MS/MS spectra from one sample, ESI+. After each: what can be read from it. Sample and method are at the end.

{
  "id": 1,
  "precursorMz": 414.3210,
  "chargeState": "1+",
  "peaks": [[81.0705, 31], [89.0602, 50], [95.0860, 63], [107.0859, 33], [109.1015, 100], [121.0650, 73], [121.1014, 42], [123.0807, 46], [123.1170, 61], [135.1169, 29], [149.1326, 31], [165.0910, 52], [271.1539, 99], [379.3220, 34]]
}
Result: Composition C23H44NO5+; not identified further. Elutes at 638 s.
Assigned peaks: 81.0705 C6H9+; 95.0860 C7H11+; 107.0859 C8H11+; 109.1015 C8H13+; 121.0650 C8H9O+; 123.1170 C9H15+; 149.1326 C11H17+; 165.0910 C10H13O2+; 271.1539 C14H23O5+

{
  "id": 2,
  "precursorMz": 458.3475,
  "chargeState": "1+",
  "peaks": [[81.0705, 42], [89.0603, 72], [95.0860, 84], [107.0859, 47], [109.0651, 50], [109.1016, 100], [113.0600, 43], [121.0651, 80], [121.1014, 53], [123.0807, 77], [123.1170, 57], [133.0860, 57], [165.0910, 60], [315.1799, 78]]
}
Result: Ion formula probably C25H48NO6+. Elutes at 639 s.
Assigned peaks: 81.0705 C6H9+; 95.0860 C7H11+; 107.0859 C8H11+; 109.0651 C7H9O+; 109.1016 C8H13+; 113.0600 C6H9O2+; 121.0651 C8H9O+; 123.1170 C9H15+; 165.0910 C10H13O2+

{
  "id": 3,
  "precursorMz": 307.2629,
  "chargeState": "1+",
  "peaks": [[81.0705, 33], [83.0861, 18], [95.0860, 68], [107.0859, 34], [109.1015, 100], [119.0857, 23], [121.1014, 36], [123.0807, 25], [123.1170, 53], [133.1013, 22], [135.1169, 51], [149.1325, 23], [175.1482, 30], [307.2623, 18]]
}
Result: Composition C20H35O2+; not identified further. Elutes at 640 s.
Assigned peaks: 81.0705 C6H9+; 83.0861 C6H11+; 95.0860 C7H11+; 107.0859 C8H11+; 109.1015 C8H13+; 119.0857 C9H11+; 123.1170 C9H15+; 149.1325 C11H17+; 175.1482 C13H19+; 307.2623 C20H35O2+ precursor

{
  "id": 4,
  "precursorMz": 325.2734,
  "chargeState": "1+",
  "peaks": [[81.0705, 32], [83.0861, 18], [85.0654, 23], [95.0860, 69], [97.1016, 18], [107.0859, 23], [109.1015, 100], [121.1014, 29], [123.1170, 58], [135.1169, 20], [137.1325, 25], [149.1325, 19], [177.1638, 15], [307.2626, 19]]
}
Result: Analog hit: FA 20:2 | [M+H]+ | delta +15.9949 | +O. Likely C20H36O3, observed as [M+H]+. Most simply an extra oxygen (hydroxylated or oxidized form), position undetermined. The formula is firmer than the structure. Elutes at 641 s.
Assigned peaks: 81.0705 C6H9+; 83.0861 C6H11+; 85.0654 C5H9O+; 95.0860 C7H11+; 97.1016 C7H13+; 107.0859 C8H11+; 109.1015 C8H13+; 123.1170 C9H15+; 137.1325 C10H17+; 149.1325 C11H17+; 177.1638 C13H21+

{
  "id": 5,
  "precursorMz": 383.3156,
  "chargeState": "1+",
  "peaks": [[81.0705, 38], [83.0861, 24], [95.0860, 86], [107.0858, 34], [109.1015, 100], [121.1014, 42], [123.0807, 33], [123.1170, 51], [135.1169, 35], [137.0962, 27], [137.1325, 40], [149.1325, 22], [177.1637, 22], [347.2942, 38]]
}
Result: Composition C23H43O4+; not identified further. Elutes at 643 s.
Assigned peaks: 81.0705 C6H9+; 83.0861 C6H11+; 95.0860 C7H11+; 107.0858 C8H11+; 109.1015 C8H13+; 123.1170 C9H15+; 137.1325 C10H17+; 149.1325 C11H17+; 177.1637 C13H21+

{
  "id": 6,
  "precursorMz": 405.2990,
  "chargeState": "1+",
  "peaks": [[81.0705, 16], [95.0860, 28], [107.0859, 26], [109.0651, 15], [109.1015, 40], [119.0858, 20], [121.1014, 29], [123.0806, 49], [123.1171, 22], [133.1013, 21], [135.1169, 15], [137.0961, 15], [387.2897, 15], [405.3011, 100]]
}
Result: C25H41O4+ fits the precursor and fragments; [M+H]+ of C25H40O4. Structure not assigned. Elutes at 644 s.
Assigned peaks: 81.0705 C6H9+; 95.0860 C7H11+; 107.0859 C8H11+; 109.0651 C7H9O+; 109.1015 C8H13+; 119.0858 C9H11+; 123.1171 C9H15+; 387.2897 C25H39O3+ (H2O lost); 405.3011 C25H41O4+ precursor

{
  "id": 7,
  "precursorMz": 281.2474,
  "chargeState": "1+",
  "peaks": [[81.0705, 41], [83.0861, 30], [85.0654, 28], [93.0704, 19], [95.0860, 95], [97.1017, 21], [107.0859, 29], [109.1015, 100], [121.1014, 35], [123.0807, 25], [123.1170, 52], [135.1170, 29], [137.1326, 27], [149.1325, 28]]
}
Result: Composition C18H33O2+; not identified further. Likely class: Fatty Acyls. Elutes at 644 s.
Assigned peaks: 81.0705 C6H9+; 83.0861 C6H11+; 85.0654 C5H9O+; 93.0704 C7H9+; 95.0860 C7H11+; 97.1017 C7H13+; 107.0859 C8H11+; 109.1015 C8H13+; 123.1170 C9H15+; 137.1326 C10H17+; 149.1325 C11H17+

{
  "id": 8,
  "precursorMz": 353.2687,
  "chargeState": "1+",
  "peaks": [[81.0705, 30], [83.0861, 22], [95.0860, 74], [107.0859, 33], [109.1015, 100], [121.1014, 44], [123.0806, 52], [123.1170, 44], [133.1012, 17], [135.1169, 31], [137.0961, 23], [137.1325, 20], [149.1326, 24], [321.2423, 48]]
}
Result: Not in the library, but it fragments like FA 20:2 offset by +43.9898 = +CO2. Ion C21H37O4+, neutral C21H36O4. Treat the relationship as a lead only. Elutes at 647 s.
Assigned peaks: 81.0705 C6H9+; 83.0861 C6H11+; 95.0860 C7H11+; 107.0859 C8H11+; 109.1015 C8H13+; 123.1170 C9H15+; 137.1325 C10H17+; 149.1326 C11H17+

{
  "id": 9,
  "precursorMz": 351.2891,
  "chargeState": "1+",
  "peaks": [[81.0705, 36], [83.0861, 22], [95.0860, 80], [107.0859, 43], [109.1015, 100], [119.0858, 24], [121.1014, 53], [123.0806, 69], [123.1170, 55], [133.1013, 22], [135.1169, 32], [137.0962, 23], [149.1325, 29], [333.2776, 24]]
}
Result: Level 3: related to FA 18:2;O, with +C4H6 (+54.0470 Da). So [M+H]+ of C22H38O3. The formula is firmer than the structure. Elutes at 647 s.
Assigned peaks: 81.0705 C6H9+; 83.0861 C6H11+; 95.0860 C7H11+; 107.0859 C8H11+; 109.1015 C8H13+; 119.0858 C9H11+; 123.1170 C9H15+; 149.1325 C11H17+

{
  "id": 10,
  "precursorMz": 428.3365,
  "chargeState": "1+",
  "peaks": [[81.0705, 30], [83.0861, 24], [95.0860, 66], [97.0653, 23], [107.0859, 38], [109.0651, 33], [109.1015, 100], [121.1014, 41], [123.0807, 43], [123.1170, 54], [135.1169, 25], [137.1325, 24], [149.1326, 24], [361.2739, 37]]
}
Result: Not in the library, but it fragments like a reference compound (CCCCCCCCCCCCCCC(=O)NC(CCC(=O)O)C(=O)O) offset by +56.0626 = +C4H8. That gives C24H45NO5 ([M+H]+). The formula is firmer than the structure. Elutes at 648 s.
Assigned peaks: 81.0705 C6H9+; 83.0861 C6H11+; 95.0860 C7H11+; 97.0653 C6H9O+; 107.0859 C8H11+; 109.0651 C7H9O+; 109.1015 C8H13+; 123.1170 C9H15+; 137.1325 C10H17+; 149.1326 C11H17+

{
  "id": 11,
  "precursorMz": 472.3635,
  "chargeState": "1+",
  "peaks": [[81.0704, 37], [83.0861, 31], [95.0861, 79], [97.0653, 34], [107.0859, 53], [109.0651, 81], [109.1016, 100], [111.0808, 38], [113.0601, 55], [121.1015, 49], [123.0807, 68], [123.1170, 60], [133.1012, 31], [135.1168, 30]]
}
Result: Composition C26H50NO6+; not identified further. Elutes at 649 s.
Assigned peaks: 81.0704 C6H9+; 83.0861 C6H11+; 95.0861 C7H11+; 97.0653 C6H9O+; 107.0859 C8H11+; 109.0651 C7H9O+; 109.1016 C8H13+; 111.0808 C7H11O+; 113.0601 C6H9O2+; 123.1170 C9H15+

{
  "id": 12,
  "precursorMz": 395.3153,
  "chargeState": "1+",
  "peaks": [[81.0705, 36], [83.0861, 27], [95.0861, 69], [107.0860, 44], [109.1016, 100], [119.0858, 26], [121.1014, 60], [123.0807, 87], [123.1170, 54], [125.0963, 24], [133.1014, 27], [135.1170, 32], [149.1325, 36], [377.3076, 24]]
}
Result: Composition C24H43O4+; not identified further. Elutes at 651 s.
Assigned peaks: 81.0705 C6H9+; 83.0861 C6H11+; 95.0861 C7H11+; 107.0860 C8H11+; 109.1016 C8H13+; 119.0858 C9H11+; 123.1170 C9H15+; 125.0963 C8H13O+; 149.1325 C11H17+

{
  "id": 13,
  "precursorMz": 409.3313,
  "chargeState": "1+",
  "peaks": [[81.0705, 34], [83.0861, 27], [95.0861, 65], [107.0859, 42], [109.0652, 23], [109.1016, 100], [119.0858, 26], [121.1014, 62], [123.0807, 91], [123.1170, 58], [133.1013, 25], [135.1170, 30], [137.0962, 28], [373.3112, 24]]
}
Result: Composition C25H45O4+; not identified further. Elutes at 651 s.
Assigned peaks: 81.0705 C6H9+; 83.0861 C6H11+; 95.0861 C7H11+; 107.0859 C8H11+; 109.0652 C7H9O+; 109.1016 C8H13+; 119.0858 C9H11+; 123.1170 C9H15+; 373.3112 C25H41O2+ (2 H2O lost)

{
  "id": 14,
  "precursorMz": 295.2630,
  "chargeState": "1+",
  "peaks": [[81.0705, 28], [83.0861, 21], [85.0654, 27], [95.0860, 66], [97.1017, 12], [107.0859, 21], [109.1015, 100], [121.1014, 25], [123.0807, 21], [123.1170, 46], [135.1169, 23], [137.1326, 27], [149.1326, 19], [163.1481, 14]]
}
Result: C19H35O2+; most likely C19H34O2 as [M+H]+. No structure assigned. Elutes at 652 s.
Assigned peaks: 81.0705 C6H9+; 83.0861 C6H11+; 85.0654 C5H9O+; 95.0860 C7H11+; 97.1017 C7H13+; 107.0859 C8H11+; 109.1015 C8H13+; 123.1170 C9H15+; 137.1326 C10H17+; 149.1326 C11H17+; 163.1481 C12H19+

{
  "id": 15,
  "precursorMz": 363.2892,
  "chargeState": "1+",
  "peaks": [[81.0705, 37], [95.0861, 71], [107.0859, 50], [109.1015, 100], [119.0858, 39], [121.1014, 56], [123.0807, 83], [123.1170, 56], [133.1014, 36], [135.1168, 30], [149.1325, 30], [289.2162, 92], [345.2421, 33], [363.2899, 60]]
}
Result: Composition C23H39O3+; not identified further. Elutes at 654 s.
Assigned peaks: 81.0705 C6H9+; 95.0861 C7H11+; 107.0859 C8H11+; 109.1015 C8H13+; 119.0858 C9H11+; 123.1170 C9H15+; 149.1325 C11H17+; 289.2162 C19H29O2+ (C4H10O lost); 363.2899 C23H39O3+ precursor

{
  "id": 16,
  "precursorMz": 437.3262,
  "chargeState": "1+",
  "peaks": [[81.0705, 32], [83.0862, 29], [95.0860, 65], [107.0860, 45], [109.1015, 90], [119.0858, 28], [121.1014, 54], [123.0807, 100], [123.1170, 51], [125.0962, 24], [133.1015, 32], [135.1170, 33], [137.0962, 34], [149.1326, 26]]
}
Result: Ion formula probably C26H45O5+. Another ion of the same compound would help confirm this. Elutes at 655 s.
Assigned peaks: 81.0705 C6H9+; 83.0862 C6H11+; 95.0860 C7H11+; 107.0860 C8H11+; 109.1015 C8H13+; 119.0858 C9H11+; 123.1170 C9H15+; 125.0962 C8H13O+; 149.1326 C11H17+

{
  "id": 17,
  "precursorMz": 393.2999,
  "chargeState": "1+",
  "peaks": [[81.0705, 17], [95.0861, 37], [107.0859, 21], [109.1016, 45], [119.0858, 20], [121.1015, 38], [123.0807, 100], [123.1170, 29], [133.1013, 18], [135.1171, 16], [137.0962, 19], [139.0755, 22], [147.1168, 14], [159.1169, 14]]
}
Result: Composition C24H41O4+; not identified further. Elutes at 655 s.
Assigned peaks: 81.0705 C6H9+; 95.0861 C7H11+; 107.0859 C8H11+; 109.1016 C8H13+; 119.0858 C9H11+; 123.1170 C9H15+; 139.0755 C8H11O2+; 147.1168 C11H15+; 159.1169 C12H15+

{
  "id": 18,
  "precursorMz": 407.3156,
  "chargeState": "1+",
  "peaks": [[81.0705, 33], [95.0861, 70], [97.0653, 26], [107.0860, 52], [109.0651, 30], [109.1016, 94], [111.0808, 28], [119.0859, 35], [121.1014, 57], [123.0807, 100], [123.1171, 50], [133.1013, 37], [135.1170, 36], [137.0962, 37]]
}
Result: Composition C25H43O4+; not identified further. Elutes at 656 s.
Assigned peaks: 81.0705 C6H9+; 95.0861 C7H11+; 97.0653 C6H9O+; 107.0860 C8H11+; 109.0651 C7H9O+; 109.1016 C8H13+; 111.0808 C7H11O+; 119.0859 C9H11+; 123.1171 C9H15+

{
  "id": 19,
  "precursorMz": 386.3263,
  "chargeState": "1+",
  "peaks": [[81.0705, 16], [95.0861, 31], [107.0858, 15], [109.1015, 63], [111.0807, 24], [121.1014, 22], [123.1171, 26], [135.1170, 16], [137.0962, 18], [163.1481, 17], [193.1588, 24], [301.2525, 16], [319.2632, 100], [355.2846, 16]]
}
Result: Composition C22H44NO4+; not identified further. Elutes at 657 s.
Assigned peaks: 81.0705 C6H9+; 95.0861 C7H11+; 107.0858 C8H11+; 109.1015 C8H13+; 111.0807 C7H11O+; 123.1171 C9H15+; 163.1481 C12H19+; 193.1588 C13H21O+; 301.2525 C21H33O+ (CH11NO3 lost); 319.2632 C21H35O2+ (CH9NO2 lost); 355.2846 C21H39O4+ (CH5N lost)

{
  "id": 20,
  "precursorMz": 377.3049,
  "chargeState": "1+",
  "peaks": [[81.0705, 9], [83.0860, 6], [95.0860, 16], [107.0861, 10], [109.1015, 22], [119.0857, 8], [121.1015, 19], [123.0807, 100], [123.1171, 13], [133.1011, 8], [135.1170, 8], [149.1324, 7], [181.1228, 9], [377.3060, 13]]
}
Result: Composition C24H41O3+; not identified further. Elutes at 659 s.
Assigned peaks: 81.0705 C6H9+; 83.0860 C6H11+; 95.0860 C7H11+; 107.0861 C8H11+; 109.1015 C8H13+; 119.0857 C9H11+; 123.1171 C9H15+; 149.1324 C11H17+; 181.1228 C11H17O2+; 377.3060 C24H41O3+ precursor

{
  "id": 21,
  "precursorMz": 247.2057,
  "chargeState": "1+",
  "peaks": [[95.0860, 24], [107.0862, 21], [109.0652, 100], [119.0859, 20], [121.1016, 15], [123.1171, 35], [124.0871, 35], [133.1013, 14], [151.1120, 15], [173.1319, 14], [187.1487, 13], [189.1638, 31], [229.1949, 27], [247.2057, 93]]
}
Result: Composition C17H27O+; not identified further. Elutes at 660 s.
Assigned peaks: 95.0860 C7H11+; 107.0862 C8H11+; 109.0652 C7H9O+; 119.0859 C9H11+; 123.1171 C9H15+; 151.1120 C10H15O+ (C7H12 lost); 173.1319 C13H17+ (C4H10O lost); 187.1487 C14H19+ (C3H8O lost); 189.1638 C14H21+ (C3H6O lost); 229.1949 C17H25+ (H2O lost); 247.2057 C17H27O+ precursor

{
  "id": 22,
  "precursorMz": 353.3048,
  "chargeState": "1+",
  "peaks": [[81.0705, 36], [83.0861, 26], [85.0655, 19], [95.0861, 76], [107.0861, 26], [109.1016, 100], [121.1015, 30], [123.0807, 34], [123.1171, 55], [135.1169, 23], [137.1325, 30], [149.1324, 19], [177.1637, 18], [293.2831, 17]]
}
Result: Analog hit: FA 20:2 | [M+H]+ | delta +44.0262 | +C2H4O. Formula C22H40O3, [M+H]+. The link is tentative. Elutes at 661 s.
Assigned peaks: 81.0705 C6H9+; 83.0861 C6H11+; 85.0655 C5H9O+; 95.0861 C7H11+; 107.0861 C8H11+; 109.1016 C8H13+; 123.1171 C9H15+; 137.1325 C10H17+; 149.1324 C11H17+; 177.1637 C13H21+

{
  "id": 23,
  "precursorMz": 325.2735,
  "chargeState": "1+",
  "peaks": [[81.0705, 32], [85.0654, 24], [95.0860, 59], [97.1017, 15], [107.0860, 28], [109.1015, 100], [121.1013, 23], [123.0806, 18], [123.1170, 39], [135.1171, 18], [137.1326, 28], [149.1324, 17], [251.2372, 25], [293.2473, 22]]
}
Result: Level 3: related to FA 20:2, with +O (+15.9949 Da). So [M+H]+ of C20H36O3. Reads as an extra oxygen (hydroxylated or oxidized form). The scaffold is a hypothesis. Elutes at 663 s.
Assigned peaks: 81.0705 C6H9+; 85.0654 C5H9O+; 95.0860 C7H11+; 97.1017 C7H13+; 107.0860 C8H11+; 109.1015 C8H13+; 123.1170 C9H15+; 137.1326 C10H17+; 149.1324 C11H17+

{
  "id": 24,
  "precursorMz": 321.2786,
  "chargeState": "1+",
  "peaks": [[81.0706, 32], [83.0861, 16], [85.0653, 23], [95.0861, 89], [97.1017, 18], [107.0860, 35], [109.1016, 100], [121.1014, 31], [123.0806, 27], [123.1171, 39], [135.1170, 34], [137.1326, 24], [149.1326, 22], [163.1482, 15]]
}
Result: Composition C21H37O2+; not identified further. Elutes at 663 s.
Assigned peaks: 81.0706 C6H9+; 83.0861 C6H11+; 85.0653 C5H9O+; 95.0861 C7H11+; 97.1017 C7H13+; 107.0860 C8H11+; 109.1016 C8H13+; 123.1171 C9H15+; 137.1326 C10H17+; 149.1326 C11H17+; 163.1482 C12H19+

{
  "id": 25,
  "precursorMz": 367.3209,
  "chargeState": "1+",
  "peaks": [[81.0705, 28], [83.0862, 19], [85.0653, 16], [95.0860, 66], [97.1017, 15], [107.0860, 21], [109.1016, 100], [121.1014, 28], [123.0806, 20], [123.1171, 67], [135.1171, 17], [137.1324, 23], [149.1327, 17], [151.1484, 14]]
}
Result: Level 3: related to FA 20:2, with +C3H6O (+58.0419 Da). So [M+H]+ of C23H42O3. The link is tentative. Elutes at 666 s.
Assigned peaks: 81.0705 C6H9+; 83.0862 C6H11+; 85.0653 C5H9O+; 95.0860 C7H11+; 97.1017 C7H13+; 107.0860 C8H11+; 109.1016 C8H13+; 123.1171 C9H15+; 137.1324 C10H17+; 149.1327 C11H17+; 151.1484 C11H19+

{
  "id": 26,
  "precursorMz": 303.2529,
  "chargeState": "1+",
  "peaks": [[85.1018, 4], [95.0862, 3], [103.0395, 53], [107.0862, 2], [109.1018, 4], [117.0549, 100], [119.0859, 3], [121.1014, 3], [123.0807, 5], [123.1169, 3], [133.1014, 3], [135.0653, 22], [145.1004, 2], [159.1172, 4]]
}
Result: C17H35O4+; most likely C17H34O4 as [M+H]+. No structure assigned. Elutes at 668 s.
Assigned peaks: 85.1018 C6H13+; 103.0395 C4H7O3+; 117.0549 C5H9O3+

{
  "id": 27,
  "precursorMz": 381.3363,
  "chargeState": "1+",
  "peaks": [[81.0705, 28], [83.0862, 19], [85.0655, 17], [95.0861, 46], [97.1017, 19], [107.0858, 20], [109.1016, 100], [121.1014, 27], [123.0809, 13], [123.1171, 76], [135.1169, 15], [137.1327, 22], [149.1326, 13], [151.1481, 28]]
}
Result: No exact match. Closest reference: FA 18:2;O ([M+H]+ 297.2424), shifted by +84.0939 (+C6H12). That gives C24H44O3 ([M+H]+). Treat the relationship as a lead only. Elutes at 669 s.
Assigned peaks: 81.0705 C6H9+; 83.0862 C6H11+; 85.0655 C5H9O+; 95.0861 C7H11+; 97.1017 C7H13+; 107.0858 C8H11+; 109.1016 C8H13+; 123.1171 C9H15+; 137.1327 C10H17+; 149.1326 C11H17+; 151.1481 C11H19+

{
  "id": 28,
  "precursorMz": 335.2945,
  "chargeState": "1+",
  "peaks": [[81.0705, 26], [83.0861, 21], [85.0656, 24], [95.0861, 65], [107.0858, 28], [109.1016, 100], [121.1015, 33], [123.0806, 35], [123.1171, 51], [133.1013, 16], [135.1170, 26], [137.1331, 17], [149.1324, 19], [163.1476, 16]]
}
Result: Composition C22H39O2+; not identified further. Elutes at 670 s.
Assigned peaks: 81.0705 C6H9+; 83.0861 C6H11+; 85.0656 C5H9O+; 95.0861 C7H11+; 107.0858 C8H11+; 109.1016 C8H13+; 123.1171 C9H15+; 137.1331 C10H17+; 149.1324 C11H17+; 163.1476 C12H19+

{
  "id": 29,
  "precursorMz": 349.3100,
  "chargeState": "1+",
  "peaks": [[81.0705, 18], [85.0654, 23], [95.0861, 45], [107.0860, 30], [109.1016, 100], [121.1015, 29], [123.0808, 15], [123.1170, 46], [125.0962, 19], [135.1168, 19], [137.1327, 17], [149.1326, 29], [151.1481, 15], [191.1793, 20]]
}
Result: Composition C23H41O2+; not identified further. Elutes at 674 s.
Assigned peaks: 81.0705 C6H9+; 85.0654 C5H9O+; 95.0861 C7H11+; 107.0860 C8H11+; 109.1016 C8H13+; 123.1170 C9H15+; 125.0962 C8H13O+; 137.1327 C10H17+; 149.1326 C11H17+; 151.1481 C11H19+; 191.1793 C14H23+

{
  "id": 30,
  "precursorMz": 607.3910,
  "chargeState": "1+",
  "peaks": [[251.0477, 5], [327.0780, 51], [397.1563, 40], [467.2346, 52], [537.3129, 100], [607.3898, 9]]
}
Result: C38H56O4P+; most likely C38H55O4P as [M+H]+. No structure assigned. Likely class: Organic phosphoric acids and derivatives. Elutes at 738 s.
Possible structures for C38H55O4P [M+H]+ (probability): 11% CCC(C)(C)c1ccc(OP(=O)(Oc2ccccc2)Oc2ccc(C(C)(C)CC)cc2C(C)(C)CC)c(C(C)(C)CC)c1 (in silico); 5% CCC(C)(C)c1ccc(OP(=O)(Oc2ccc(C(C)(C)CC)cc2)Oc2ccc(C(C)(C)CC)cc2C(C)(C)CC)cc1 (in silico); 84% something else
Assigned peaks: 251.0477 C12H12O4P+; 327.0780 C18H16O4P+; 397.1563 C23H26O4P+; 467.2346 C28H36O4P+; 537.3129 C33H46O4P+ (C5H10 lost); 607.3898 C38H56O4P+ precursor

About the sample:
Source given for the study: environmental samples
MS platform: Q Exactive
Extract: PPL solid-phase extraction
Method: positive mode
Material: seawater dissolved organic matter
Dataset: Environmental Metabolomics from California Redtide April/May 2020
